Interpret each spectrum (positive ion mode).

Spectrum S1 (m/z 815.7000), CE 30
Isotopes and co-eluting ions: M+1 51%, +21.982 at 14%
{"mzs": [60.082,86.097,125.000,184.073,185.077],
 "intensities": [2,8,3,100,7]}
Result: [M+H]+ of SM 42:1;O2, C47H95N2O6P (rule-based lipid annotation). Eluted at 655 s.
Fragment ions: 86.097 C5H12N+; 184.073 C5H15NO4P+

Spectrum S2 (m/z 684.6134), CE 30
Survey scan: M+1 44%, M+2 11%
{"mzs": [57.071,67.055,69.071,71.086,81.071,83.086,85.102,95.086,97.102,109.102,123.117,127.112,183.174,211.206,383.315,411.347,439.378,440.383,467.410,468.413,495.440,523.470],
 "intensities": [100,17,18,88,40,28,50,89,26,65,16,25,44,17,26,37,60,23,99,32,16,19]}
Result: Lipid: TG 38:0 (C41H78O6, [M+NH4]+). Eluted at 671 s.
Fragment ions: 57.071 C4H9+; 67.055 C5H7+; 69.071 C5H9+; 71.086 C5H11+; 81.071 C6H9+; 83.086 C6H11+; 85.102 C6H13+; 95.086 C7H11+; 97.102 C7H13+; 109.102 C8H13+; 123.117 C9H15+; 127.112 C8H15O+; 183.174 C12H23O+; 211.206 C14H27O+

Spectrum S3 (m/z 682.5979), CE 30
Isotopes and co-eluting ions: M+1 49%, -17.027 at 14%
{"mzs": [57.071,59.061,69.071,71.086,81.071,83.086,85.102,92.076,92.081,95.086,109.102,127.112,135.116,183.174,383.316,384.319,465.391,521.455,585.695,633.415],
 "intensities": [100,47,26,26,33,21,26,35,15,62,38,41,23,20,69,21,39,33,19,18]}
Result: Likely formula C41H76O6 ([M+NH4]+, ion C41H80NO6+). Class: Glycerolipids. (p = 0.96). Eluted at 659 s.
Fragment ions: 57.071 C4H9+; 69.071 C5H9+; 71.086 C5H11+; 81.071 C6H9+; 83.086 C6H11+; 85.102 C6H13+; 95.086 C7H11+; 109.102 C8H13+; 127.112 C8H15O+; 135.116 C10H15+; 383.316 C23H43O4+

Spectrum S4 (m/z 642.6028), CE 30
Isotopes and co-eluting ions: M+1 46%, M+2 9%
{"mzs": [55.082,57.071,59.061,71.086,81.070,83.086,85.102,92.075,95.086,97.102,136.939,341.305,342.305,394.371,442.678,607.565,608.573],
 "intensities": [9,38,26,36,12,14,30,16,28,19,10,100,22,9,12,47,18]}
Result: Level 3: DG 18:0_18:0 | C39H76O5 | [M+NH4]+. Eluted at 662 s.
Fragment ions: 57.071 C4H9+; 71.086 C5H11+; 81.070 C6H9+; 83.086 C6H11+; 85.102 C6H13+; 95.086 C7H11+; 97.102 C7H13+

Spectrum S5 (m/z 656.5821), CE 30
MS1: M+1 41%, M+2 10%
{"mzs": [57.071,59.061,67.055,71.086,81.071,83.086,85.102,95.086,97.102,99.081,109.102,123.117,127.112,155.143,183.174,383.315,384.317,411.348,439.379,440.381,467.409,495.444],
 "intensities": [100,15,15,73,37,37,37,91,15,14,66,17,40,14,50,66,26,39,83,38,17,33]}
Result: triacylglycerol; TG 36:0; C39H74O6; [M+NH4]+. Eluted at 660 s.
Fragment ions: 57.071 C4H9+; 67.055 C5H7+; 71.086 C5H11+; 81.071 C6H9+; 83.086 C6H11+; 85.102 C6H13+; 95.086 C7H11+; 97.102 C7H13+; 99.081 C6H11O+; 109.102 C8H13+; 123.117 C9H15+; 127.112 C8H15O+; 155.143 C10H19O+; 183.174 C12H23O+; 411.348 C25H47O4+; 439.379 C27H51O4+; 495.444 C31H59O4+ (C8H19NO2 lost)

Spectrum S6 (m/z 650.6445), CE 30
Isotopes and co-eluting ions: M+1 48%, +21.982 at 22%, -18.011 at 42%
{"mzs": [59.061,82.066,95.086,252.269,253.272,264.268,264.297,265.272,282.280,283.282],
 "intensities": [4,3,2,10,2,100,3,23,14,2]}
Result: Head-group and chain ions give ceramide: Cer 18:1;O2/24:0, C42H83NO3, [M+H]+. Eluted at 666 s.
Fragment ions: 282.280 C18H36NO+

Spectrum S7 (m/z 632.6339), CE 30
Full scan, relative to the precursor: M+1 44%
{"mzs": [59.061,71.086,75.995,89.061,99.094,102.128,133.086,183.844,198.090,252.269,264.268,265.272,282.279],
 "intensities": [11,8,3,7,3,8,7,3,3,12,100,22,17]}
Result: Head-group and chain ions give ceramide: Cer 18:1;O2/24:0, C42H83NO3, [M+H-H2O]+. Eluted at 666 s.
Fragment ions: 71.086 C5H11+; 102.128 C6H16N+

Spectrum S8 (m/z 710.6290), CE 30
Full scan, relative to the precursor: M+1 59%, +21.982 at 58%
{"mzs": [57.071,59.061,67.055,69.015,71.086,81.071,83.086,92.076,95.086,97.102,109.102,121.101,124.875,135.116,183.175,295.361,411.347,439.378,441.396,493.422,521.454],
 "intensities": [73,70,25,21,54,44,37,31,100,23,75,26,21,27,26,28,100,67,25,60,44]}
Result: Likely formula C43H80O6 ([M+NH4]+, ion C43H84NO6+). Class: Glycerolipids. (p = 0.97). Eluted at 671 s.
Fragment ions: 57.071 C4H9+; 67.055 C5H7+; 71.086 C5H11+; 81.071 C6H9+; 83.086 C6H11+; 95.086 C7H11+; 97.102 C7H13+; 109.102 C8H13+; 121.101 C9H13+; 183.175 C12H23O+; 441.396 C27H53O4+

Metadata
Species: Homo sapiens
Acquired on: Thermo Q Exactive Orbitrap
Material: cultured cells
Strain: mobilized peripheral blood CD34+ cells
This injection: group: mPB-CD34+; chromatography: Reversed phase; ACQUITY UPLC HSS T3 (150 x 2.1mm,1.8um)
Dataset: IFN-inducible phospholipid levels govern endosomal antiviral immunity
